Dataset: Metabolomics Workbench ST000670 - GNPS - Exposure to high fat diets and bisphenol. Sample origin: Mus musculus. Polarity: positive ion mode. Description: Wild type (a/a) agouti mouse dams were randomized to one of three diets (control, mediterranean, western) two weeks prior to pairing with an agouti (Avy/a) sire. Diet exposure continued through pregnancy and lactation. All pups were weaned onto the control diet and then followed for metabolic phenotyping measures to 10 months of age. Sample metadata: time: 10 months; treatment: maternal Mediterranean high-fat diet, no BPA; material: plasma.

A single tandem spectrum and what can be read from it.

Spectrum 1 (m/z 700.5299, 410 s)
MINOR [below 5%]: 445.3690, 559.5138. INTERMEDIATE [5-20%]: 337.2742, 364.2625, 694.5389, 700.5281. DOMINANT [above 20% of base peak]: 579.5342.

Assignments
1 (700.5299): The ion is C39H75NO7P+. Likely class: Glycerophospholipids.
Peak formulas, by exact mass: 337.2742 C21H37O3+; 559.5138 C37H67O3+; 579.5342 C37H71O4+; 700.5281 C39H75NO7P+ precursor
